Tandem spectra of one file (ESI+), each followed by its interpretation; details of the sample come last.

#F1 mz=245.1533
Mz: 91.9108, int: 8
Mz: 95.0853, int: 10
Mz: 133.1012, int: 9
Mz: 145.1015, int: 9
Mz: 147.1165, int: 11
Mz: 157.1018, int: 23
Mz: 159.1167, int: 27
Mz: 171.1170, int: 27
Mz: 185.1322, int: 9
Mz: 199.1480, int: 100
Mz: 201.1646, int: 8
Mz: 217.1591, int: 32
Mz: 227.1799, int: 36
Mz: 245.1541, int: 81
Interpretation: The ion is C16H21O2+. It comes off at 7.0 min.
Peak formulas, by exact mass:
- m/z 245.1541 precursor
- m/z 217.1591 C15H21O+ (loss of CO)
- m/z 201.1646 C15H21+ (loss of CO2)
- m/z 199.1480 C15H19+ (loss of CH2O2)
- m/z 185.1322 C14H17+ (loss of C2H4O2)
- m/z 171.1170 C13H15+ (loss of C3H6O2)
- m/z 159.1167 C12H15+ (loss of C4H6O2)
- m/z 157.1018 C12H13+ (loss of C4H8O2)
- m/z 147.1165 C11H15+ (loss of C5H6O2)
- m/z 145.1015 C11H13+ (loss of C5H8O2)
- m/z 133.1012 C10H13+ (loss of C6H8O2)
- m/z 95.0853 C7H11+ (loss of C9H10O2)

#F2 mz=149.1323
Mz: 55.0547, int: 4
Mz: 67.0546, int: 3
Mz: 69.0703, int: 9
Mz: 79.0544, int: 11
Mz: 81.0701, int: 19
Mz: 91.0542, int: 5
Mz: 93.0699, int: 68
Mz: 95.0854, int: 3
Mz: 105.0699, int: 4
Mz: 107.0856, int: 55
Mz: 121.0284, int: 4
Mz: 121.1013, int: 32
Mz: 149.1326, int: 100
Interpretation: The ion is C11H17+. It comes off at 7.1 min.
Peak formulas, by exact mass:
- m/z 149.1326 precursor
- m/z 121.1013 C9H13+ (loss of C2H4)
- m/z 107.0856 C8H11+ (loss of C3H6)
- m/z 105.0699 C8H9+ (loss of C3H8)
- m/z 95.0854 C7H11+ (loss of C4H6)
- m/z 93.0699 C7H9+ (loss of C4H8)
- m/z 91.0542 C7H7+ (loss of C4H10)
- m/z 81.0701 C6H9+ (loss of C5H8)
- m/z 79.0544 C6H7+ (loss of C5H10)
- m/z 69.0703 C5H9+ (loss of C6H8)
- m/z 67.0546 C5H7+ (loss of C6H10)
- m/z 55.0547 C4H7+ (loss of C7H10)

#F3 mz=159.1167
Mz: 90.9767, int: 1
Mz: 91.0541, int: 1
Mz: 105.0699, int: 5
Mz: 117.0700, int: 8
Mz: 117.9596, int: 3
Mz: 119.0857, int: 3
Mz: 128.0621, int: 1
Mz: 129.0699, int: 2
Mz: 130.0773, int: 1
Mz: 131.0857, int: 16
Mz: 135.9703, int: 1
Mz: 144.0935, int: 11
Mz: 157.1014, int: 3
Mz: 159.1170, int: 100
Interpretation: The ion is C12H15+. Co-elutes with F1, which gives this ion as a fragment: possibly formed in the source. It comes off at 7.1 min.
Peak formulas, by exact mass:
- m/z 159.1170 precursor
- m/z 144.0935 C11H12+•
- m/z 131.0857 C10H11+ (loss of C2H4)
- m/z 129.0699 C10H9+ (loss of C2H6)
- m/z 119.0857 C9H11+ (loss of C3H4)
- m/z 117.0700 C9H9+ (loss of C3H6)
- m/z 105.0699 C8H9+ (loss of C4H6)
- m/z 91.0541 C7H7+ (loss of C5H8)

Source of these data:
Source: Mus musculus
MS platform: Q Exactive
Preparation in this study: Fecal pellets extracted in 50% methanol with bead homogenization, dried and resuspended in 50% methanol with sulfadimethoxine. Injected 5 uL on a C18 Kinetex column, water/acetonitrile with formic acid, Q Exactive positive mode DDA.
Sample metadata: setting: chronic disruption of rhythms; treatment: heat-killed Mycobacterium vaccae immunization (vs vehicle); time: day -1; social defeat: SHC; strain: C57BL/6N; method: C18 reverse phase, positive mode, Q Exactive; material: feces; latitude and longitude as deposited: 40.10 N, 107.25 W
Dataset: ONR Primary - Stool
